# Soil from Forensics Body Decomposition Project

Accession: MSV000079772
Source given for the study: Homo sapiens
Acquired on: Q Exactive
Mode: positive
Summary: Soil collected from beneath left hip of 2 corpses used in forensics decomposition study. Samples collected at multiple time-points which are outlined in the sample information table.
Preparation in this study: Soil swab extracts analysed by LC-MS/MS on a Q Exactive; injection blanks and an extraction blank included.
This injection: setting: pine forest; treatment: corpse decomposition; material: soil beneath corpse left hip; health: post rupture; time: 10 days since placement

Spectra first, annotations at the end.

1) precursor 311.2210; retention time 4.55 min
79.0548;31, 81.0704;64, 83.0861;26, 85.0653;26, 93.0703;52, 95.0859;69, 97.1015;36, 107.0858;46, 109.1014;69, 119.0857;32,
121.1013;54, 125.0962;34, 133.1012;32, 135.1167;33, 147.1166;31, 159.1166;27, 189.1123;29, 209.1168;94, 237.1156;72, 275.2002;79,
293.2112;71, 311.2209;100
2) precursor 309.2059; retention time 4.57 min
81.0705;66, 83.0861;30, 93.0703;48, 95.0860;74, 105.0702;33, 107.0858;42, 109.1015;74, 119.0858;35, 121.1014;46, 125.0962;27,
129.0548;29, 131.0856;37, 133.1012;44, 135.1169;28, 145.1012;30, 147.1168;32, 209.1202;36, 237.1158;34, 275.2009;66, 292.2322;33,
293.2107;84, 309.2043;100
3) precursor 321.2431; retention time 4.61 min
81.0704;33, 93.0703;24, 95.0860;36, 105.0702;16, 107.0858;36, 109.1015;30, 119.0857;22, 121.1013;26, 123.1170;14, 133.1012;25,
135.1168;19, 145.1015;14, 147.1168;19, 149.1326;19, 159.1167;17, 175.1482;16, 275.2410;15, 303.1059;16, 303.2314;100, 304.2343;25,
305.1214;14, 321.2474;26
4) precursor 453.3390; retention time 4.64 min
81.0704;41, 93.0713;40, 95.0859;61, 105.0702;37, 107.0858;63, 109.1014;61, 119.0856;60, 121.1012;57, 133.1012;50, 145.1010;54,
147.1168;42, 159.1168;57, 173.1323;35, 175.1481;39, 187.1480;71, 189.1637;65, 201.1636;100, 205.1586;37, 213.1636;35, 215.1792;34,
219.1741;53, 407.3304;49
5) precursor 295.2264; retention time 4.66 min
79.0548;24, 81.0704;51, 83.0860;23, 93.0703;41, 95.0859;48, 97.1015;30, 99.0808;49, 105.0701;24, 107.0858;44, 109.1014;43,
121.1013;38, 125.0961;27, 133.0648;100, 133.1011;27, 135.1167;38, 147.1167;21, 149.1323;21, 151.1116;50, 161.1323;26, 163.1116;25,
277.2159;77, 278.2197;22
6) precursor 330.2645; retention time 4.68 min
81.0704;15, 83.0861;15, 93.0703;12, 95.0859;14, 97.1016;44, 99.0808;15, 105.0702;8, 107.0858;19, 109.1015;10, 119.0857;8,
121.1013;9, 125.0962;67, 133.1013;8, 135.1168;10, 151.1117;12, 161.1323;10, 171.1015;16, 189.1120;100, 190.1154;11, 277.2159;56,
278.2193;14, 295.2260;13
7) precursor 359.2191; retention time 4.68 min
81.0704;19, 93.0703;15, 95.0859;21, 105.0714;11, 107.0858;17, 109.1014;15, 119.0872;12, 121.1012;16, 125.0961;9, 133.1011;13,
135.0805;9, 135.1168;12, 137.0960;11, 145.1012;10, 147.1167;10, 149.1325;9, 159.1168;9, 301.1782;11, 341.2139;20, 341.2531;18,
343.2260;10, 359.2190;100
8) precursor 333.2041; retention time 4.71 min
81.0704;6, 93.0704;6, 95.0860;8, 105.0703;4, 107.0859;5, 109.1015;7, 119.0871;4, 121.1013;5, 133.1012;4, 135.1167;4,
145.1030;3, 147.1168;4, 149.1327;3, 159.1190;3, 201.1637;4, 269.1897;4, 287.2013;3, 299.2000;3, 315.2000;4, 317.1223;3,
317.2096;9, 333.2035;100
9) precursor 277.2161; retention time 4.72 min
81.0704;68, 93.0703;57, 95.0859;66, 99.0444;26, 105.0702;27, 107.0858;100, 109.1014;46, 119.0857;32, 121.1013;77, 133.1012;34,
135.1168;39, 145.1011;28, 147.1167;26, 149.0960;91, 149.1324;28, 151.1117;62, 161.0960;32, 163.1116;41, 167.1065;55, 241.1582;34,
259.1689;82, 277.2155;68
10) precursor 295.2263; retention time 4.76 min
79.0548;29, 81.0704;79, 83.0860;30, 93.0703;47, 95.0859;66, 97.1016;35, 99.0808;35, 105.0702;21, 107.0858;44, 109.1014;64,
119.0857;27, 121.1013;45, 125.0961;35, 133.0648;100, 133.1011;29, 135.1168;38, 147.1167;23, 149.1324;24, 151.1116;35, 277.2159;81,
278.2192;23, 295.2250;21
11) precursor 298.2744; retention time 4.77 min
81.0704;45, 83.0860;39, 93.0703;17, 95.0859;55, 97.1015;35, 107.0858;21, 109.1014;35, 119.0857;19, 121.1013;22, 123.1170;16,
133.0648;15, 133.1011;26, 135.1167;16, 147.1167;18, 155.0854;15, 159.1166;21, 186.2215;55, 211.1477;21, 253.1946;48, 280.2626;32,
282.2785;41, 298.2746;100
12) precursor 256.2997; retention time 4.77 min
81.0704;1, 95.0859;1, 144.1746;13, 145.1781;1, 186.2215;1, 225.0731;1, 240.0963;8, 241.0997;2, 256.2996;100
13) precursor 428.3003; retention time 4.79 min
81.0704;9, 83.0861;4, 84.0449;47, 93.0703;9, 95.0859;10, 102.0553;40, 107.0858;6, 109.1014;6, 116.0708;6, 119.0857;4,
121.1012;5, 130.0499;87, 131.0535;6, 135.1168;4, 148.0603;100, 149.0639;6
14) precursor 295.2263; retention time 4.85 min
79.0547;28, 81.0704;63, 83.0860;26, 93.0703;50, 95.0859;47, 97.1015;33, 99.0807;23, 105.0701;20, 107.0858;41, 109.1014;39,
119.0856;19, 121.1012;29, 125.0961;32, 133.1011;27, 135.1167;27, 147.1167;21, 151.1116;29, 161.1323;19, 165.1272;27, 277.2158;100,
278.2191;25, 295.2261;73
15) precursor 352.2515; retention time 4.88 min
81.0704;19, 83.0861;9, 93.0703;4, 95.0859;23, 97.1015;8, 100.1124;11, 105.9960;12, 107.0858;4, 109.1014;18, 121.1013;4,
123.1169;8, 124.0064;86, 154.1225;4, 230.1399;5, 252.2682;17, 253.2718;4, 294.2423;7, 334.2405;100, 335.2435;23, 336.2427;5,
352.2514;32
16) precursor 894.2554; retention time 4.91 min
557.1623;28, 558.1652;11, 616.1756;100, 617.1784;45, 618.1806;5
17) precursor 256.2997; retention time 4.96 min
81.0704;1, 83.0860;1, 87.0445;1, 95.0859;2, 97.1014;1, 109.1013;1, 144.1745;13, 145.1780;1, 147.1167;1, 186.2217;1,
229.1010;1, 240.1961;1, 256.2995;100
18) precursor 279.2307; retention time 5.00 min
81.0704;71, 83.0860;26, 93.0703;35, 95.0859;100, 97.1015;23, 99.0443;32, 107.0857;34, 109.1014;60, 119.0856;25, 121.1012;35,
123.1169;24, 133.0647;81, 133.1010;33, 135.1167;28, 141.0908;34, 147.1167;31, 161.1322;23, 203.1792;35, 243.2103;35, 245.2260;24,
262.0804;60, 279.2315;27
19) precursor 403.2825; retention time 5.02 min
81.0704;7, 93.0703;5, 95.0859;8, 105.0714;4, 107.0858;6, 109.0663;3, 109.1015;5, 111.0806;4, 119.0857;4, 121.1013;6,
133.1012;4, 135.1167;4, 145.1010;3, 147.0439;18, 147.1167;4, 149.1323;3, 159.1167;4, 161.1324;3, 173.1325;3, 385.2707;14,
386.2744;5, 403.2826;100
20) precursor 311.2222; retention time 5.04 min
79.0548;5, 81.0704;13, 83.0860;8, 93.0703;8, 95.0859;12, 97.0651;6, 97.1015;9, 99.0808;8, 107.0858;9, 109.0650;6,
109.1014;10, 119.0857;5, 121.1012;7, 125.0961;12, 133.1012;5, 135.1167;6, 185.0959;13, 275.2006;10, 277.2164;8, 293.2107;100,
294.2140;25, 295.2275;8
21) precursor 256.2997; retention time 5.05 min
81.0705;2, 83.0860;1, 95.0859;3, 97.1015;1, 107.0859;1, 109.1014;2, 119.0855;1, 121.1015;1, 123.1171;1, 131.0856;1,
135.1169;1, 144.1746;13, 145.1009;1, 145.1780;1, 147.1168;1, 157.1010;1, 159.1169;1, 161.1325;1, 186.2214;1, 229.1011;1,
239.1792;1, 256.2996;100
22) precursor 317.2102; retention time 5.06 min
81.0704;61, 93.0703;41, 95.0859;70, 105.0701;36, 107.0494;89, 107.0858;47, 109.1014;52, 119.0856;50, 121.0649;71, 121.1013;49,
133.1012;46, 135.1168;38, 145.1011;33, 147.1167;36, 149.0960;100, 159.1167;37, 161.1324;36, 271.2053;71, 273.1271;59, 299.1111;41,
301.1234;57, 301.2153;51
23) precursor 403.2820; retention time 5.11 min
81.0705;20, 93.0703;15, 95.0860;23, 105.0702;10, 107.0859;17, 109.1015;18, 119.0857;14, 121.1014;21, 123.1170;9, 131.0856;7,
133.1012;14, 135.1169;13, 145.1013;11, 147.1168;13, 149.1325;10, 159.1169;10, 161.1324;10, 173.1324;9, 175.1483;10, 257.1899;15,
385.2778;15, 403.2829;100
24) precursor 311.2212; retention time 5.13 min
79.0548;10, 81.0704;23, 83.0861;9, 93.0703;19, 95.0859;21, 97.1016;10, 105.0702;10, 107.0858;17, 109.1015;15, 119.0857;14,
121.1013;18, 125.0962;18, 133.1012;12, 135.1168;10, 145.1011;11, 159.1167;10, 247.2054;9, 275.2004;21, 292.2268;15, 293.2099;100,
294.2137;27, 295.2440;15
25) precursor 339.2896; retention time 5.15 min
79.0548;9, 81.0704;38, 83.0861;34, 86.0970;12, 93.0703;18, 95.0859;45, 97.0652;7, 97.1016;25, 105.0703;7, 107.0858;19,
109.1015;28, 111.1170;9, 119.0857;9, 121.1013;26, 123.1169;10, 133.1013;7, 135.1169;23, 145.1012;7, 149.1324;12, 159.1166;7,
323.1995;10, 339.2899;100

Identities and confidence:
1 (311.2210): Ion formula C18H31O4+; adduct and structure open.
Peak formulas, by exact mass: 79.0548 = C6H7+; 81.0704 = C6H9+; 83.0861 = C6H11+; 85.0653 = C5H9O+; 93.0703 = C7H9+; 95.0859 = C7H11+; 97.1015 = C7H13+; 107.0858 = C8H11+; 109.1014 = C8H13+; 119.0857 = C9H11+; 125.0962 = C8H13O+; 189.1123 = C9H17O4+; 209.1168 = C12H17O3+; 275.2002 = C18H27O2+ (loss of 2 H2O); 293.2112 = C18H29O3+ (loss of H2O); 311.2209 = C18H31O4+ (precursor)
2 (309.2059): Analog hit: FA 18:2;O3 | [M+H-H2O]+ | delta -2.0157 | -H2. (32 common, 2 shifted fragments) Ion formula C18H29O4+. Treat the relationship as a lead only.
Peak formulas, by exact mass: 81.0705 = C6H9+; 83.0861 = C6H11+; 93.0703 = C7H9+; 95.0860 = C7H11+; 105.0702 = C8H9+; 107.0858 = C8H11+; 109.1015 = C8H13+; 119.0858 = C9H11+; 125.0962 = C8H13O+; 131.0856 = C10H11+; 309.2043 = C18H29O4+ (precursor)
3 (321.2431): Ion formula C20H33O3+; adduct and structure open.
Peak formulas, by exact mass: 81.0704 = C6H9+; 93.0703 = C7H9+; 95.0860 = C7H11+; 105.0702 = C8H9+; 107.0858 = C8H11+; 109.1015 = C8H13+; 119.0857 = C9H11+; 123.1170 = C9H15+; 149.1326 = C11H17+; 175.1482 = C13H19+; 303.2314 = C20H31O2+ (loss of H2O)
4 (453.3390): Ion formula C30H45O3+; adduct and structure open. Likely class: Prenol lipids.
Peak formulas, by exact mass: 81.0704 = C6H9+; 95.0859 = C7H11+; 105.0702 = C8H9+; 107.0858 = C8H11+; 109.1014 = C8H13+; 119.0856 = C9H11+; 173.1323 = C13H17+; 175.1481 = C13H19+; 187.1480 = C14H19+; 189.1637 = C14H21+; 201.1636 = C15H21+; 205.1586 = C14H21O+; 213.1636 = C16H21+; 215.1792 = C16H23+; 219.1741 = C15H23O+; 407.3304 = C29H43O+ (loss of CH2O2)
5 (295.2264): Ion C18H31O3+, likely [M+H]+ of C18H30O3; structure open.
Peak formulas, by exact mass: 79.0548 = C6H7+; 81.0704 = C6H9+; 83.0860 = C6H11+; 93.0703 = C7H9+; 95.0859 = C7H11+; 97.1015 = C7H13+; 99.0808 = C6H11O+; 105.0701 = C8H9+; 107.0858 = C8H11+; 109.1014 = C8H13+; 125.0961 = C8H13O+; 133.0648 = C9H9O+; 149.1323 = C11H17+; 151.1116 = C10H15O+; 161.1323 = C12H17+; 163.1116 = C11H15O+; 277.2159 = C18H29O2+ (loss of H2O)
6 (330.2645): Ion C18H36NO4+, likely [M+NH4]+ of C18H32O4; structure open.
Peak formulas, by exact mass: 81.0704 = C6H9+; 83.0861 = C6H11+; 93.0703 = C7H9+; 95.0859 = C7H11+; 97.1016 = C7H13+; 99.0808 = C6H11O+; 105.0702 = C8H9+; 107.0858 = C8H11+; 109.1015 = C8H13+; 119.0857 = C9H11+; 125.0962 = C8H13O+; 151.1117 = C10H15O+; 161.1323 = C12H17+; 171.1015 = C9H15O3+; 189.1120 = C9H17O4+; 277.2159 = C18H29O2+ (loss of 2 H2O + NH3); 295.2260 = C18H31O3+ (loss of H2O + NH3)
7 (359.2191): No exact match. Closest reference: Androsterone, CC12CCC3C(CCC4CC(O)CCC43C)C1CCC2=O ([M+H-H2O]+ 273.2213), shifted by +86.0004 (+C3H2O3). (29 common, 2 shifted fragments) Ion formula C22H31O4+. Treat the relationship as a lead only.
Peak formulas, by exact mass: 81.0704 = C6H9+; 93.0703 = C7H9+; 95.0859 = C7H11+; 107.0858 = C8H11+; 109.1014 = C8H13+; 137.0960 = C9H13O+; 149.1325 = C11H17+; 341.2139 = C22H29O3+ (loss of H2O); 359.2190 = C22H31O4+ (precursor)
8 (333.2041): No annotation.
9 (277.2161): Ion formula C18H29O2+; adduct and structure open.
Peak formulas, by exact mass: 81.0704 = C6H9+; 93.0703 = C7H9+; 95.0859 = C7H11+; 99.0444 = C5H7O2+; 105.0702 = C8H9+; 107.0858 = C8H11+; 109.1014 = C8H13+; 119.0857 = C9H11+; 149.0960 = C10H13O+; 149.1324 = C11H17+; 151.1117 = C10H15O+; 161.0960 = C11H13O+; 163.1116 = C11H15O+; 167.1065 = C10H15O2+; 277.2155 = C18H29O2+ (precursor)
10 (295.2263): Ion formula C18H31O3+; adduct and structure open.
Peak formulas, by exact mass: 79.0548 = C6H7+; 81.0704 = C6H9+; 83.0860 = C6H11+; 93.0703 = C7H9+; 95.0859 = C7H11+; 97.1016 = C7H13+; 99.0808 = C6H11O+; 105.0702 = C8H9+; 107.0858 = C8H11+; 109.1014 = C8H13+; 119.0857 = C9H11+; 125.0961 = C8H13O+; 133.0648 = C9H9O+; 149.1324 = C11H17+; 151.1116 = C10H15O+; 277.2159 = C18H29O2+ (loss of H2O); 295.2250 = C18H31O3+ (precursor)
11 (298.2744): Ion formula C18H36NO2+; adduct and structure open.
Peak formulas, by exact mass: 81.0704 = C6H9+; 83.0860 = C6H11+; 93.0703 = C7H9+; 95.0859 = C7H11+; 97.1015 = C7H13+; 107.0858 = C8H11+; 109.1014 = C8H13+; 119.0857 = C9H11+; 123.1170 = C9H15+; 186.2215 = C12H28N+; 280.2626 = C18H34NO+ (loss of H2O); 298.2746 = C18H36NO2+ (precursor)
12 (256.2997): Ion formula C17H38N+; adduct and structure open.
Peak formulas, by exact mass: 144.1746 = C9H22N+; 186.2215 = C12H28N+ (loss of C5H10); 256.2996 = C17H38N+ (precursor)
13 (428.3003): Ion C23H42NO6+, likely [M+H]+ of C23H41NO6; structure open.
Peak formulas, by exact mass: 81.0704 = C6H9+; 83.0861 = C6H11+; 84.0449 = C4H6NO+; 93.0703 = C7H9+; 95.0859 = C7H11+; 102.0553 = C4H8NO2+; 107.0858 = C8H11+; 109.1014 = C8H13+; 116.0708 = C5H10NO2+; 119.0857 = C9H11+; 130.0499 = C5H8NO3+; 148.0603 = C5H10NO4+
14 (295.2263): Ion formula C18H31O3+; adduct and structure open.
Peak formulas, by exact mass: 79.0547 = C6H7+; 81.0704 = C6H9+; 83.0860 = C6H11+; 93.0703 = C7H9+; 95.0859 = C7H11+; 97.1015 = C7H13+; 99.0807 = C6H11O+; 105.0701 = C8H9+; 107.0858 = C8H11+; 109.1014 = C8H13+; 119.0856 = C9H11+; 125.0961 = C8H13O+; 151.1116 = C10H15O+; 161.1323 = C12H17+; 165.1272 = C11H17O+; 277.2158 = C18H29O2+ (loss of H2O); 295.2261 = C18H31O3+ (precursor)
15 (352.2515): Ion C17H38NO4S+, likely [M+H]+ of C17H37NO4S; structure open. Likely class: Organic sulfonic acids and derivatives.
Chance of each structure for C17H37NO4S [M+H]+: Capnine, CC(C)CCCCCCCCCCCC(O)C(N)CS(=O)(=O)O, p=0.30; CCCCCCCCCCCCCCC(O)C(N)CS(=O)(=O)O (in silico), p=0.08; not listed, p=0.62
Peak formulas, by exact mass: 81.0704 = C6H9+; 83.0861 = C6H11+; 93.0703 = C7H9+; 95.0859 = C7H11+; 97.1015 = C7H13+; 100.1124 = C6H14N+; 105.9960 = C2H4NO2S+; 107.0858 = C8H11+; 109.1014 = C8H13+; 123.1169 = C9H15+; 124.0064 = C2H6NO3S+; 154.1225 = C9H16NO+; 252.2682 = C17H34N+ (loss of H4O4S); 334.2405 = C17H36NO3S+ (loss of H2O); 352.2514 = C17H38NO4S+ (precursor)
16 (894.2554): Not annotated.
17 (256.2997): Ion formula C17H38N+; adduct and structure open. Likely class: Organonitrogen compounds.
Peak formulas, by exact mass: 83.0860 = C6H11+; 97.1014 = C7H13+; 144.1745 = C9H22N+; 186.2217 = C12H28N+ (loss of C5H10); 256.2995 = C17H38N+ (precursor)
18 (279.2307): Ion formula C18H31O2+; adduct and structure open.
Peak formulas, by exact mass: 81.0704 = C6H9+; 83.0860 = C6H11+; 93.0703 = C7H9+; 95.0859 = C7H11+; 97.1015 = C7H13+; 99.0443 = C5H7O2+; 107.0857 = C8H11+; 109.1014 = C8H13+; 119.0856 = C9H11+; 123.1169 = C9H15+; 133.0647 = C9H9O+; 141.0908 = C8H13O2+; 161.1322 = C12H17+; 203.1792 = C15H23+ (loss of C3H8O2); 243.2103 = C18H27+ (loss of 2 H2O); 279.2315 = C18H31O2+ (precursor)
19 (403.2825): Ion formula C25H39O4+; adduct and structure open.
Peak formulas, by exact mass: 81.0704 = C6H9+; 93.0703 = C7H9+; 95.0859 = C7H11+; 107.0858 = C8H11+; 109.1015 = C8H13+; 111.0806 = C7H11O+; 119.0857 = C9H11+; 147.0439 = C9H7O2+; 149.1323 = C11H17+; 161.1324 = C12H17+; 173.1325 = C13H17+; 403.2826 = C25H39O4+ (precursor)
20 (311.2222): Ion formula C18H31O4+; adduct and structure open.
Peak formulas, by exact mass: 79.0548 = C6H7+; 81.0704 = C6H9+; 83.0860 = C6H11+; 93.0703 = C7H9+; 95.0859 = C7H11+; 97.0651 = C6H9O+; 97.1015 = C7H13+; 99.0808 = C6H11O+; 107.0858 = C8H11+; 109.0650 = C7H9O+; 109.1014 = C8H13+; 119.0857 = C9H11+; 125.0961 = C8H13O+; 275.2006 = C18H27O2+ (loss of 2 H2O); 293.2107 = C18H29O3+ (loss of H2O)
21 (256.2997): Ion formula C17H38N+; adduct and structure open.
Peak formulas, by exact mass: 83.0860 = C6H11+; 97.1015 = C7H13+; 144.1746 = C9H22N+; 186.2214 = C12H28N+ (loss of C5H10); 256.2996 = C17H38N+ (precursor)
22 (317.2102): Formula C20H28O3, ion [M+H]+. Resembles 7-ethenyl-1,4a,7-trimethyl-6-oxo-2,3,4,8,8a,9,10,10a-octahydrophenanthrene-1-carboxylic acid (C=CC1(C)CC2CCC3C(C)(C(=O)O)CCCC3(C)C2=CC1=O) but not peak for peak; possibly an isomer. The isomer C=CC1(C)CC2=C(CC1=O)C1(C)CCCC(C)(C(=O)O)C1CC2 fits about as well.
Peak formulas, by exact mass: 81.0704 = C6H9+; 93.0703 = C7H9+; 95.0859 = C7H11+; 105.0701 = C8H9+; 107.0494 = C7H7O+; 107.0858 = C8H11+; 109.1014 = C8H13+; 119.0856 = C9H11+; 121.0649 = C8H9O+; 149.0960 = C10H13O+; 161.1324 = C12H17+; 271.2053 = C19H27O+ (loss of CH2O2)
23 (403.2820): Ion formula C25H39O4+; adduct and structure open.
Peak formulas, by exact mass: 81.0705 = C6H9+; 93.0703 = C7H9+; 95.0860 = C7H11+; 105.0702 = C8H9+; 107.0859 = C8H11+; 109.1015 = C8H13+; 119.0857 = C9H11+; 123.1170 = C9H15+; 131.0856 = C10H11+; 149.1325 = C11H17+; 161.1324 = C12H17+; 173.1324 = C13H17+; 175.1483 = C13H19+; 257.1899 = C18H25O+; 403.2829 = C25H39O4+ (precursor)
24 (311.2212): Ion formula C18H31O4+; adduct and structure open.
Peak formulas, by exact mass: 79.0548 = C6H7+; 81.0704 = C6H9+; 83.0861 = C6H11+; 93.0703 = C7H9+; 95.0859 = C7H11+; 97.1016 = C7H13+; 105.0702 = C8H9+; 107.0858 = C8H11+; 109.1015 = C8H13+; 119.0857 = C9H11+; 125.0962 = C8H13O+; 247.2054 = C17H27O+ (loss of CH2O2 + H2O); 275.2004 = C18H27O2+ (loss of 2 H2O); 293.2099 = C18H29O3+ (loss of H2O)
25 (339.2896): Precursor ion composition C21H39O3+; no structure assigned.
Peak formulas, by exact mass: 79.0548 = C6H7+; 81.0704 = C6H9+; 83.0861 = C6H11+; 93.0703 = C7H9+; 95.0859 = C7H11+; 97.0652 = C6H9O+; 97.1016 = C7H13+; 105.0703 = C8H9+; 107.0858 = C8H11+; 109.1015 = C8H13+; 111.1170 = C8H15+; 119.0857 = C9H11+; 123.1169 = C9H15+; 149.1324 = C11H17+; 339.2899 = C21H39O3+ (precursor)
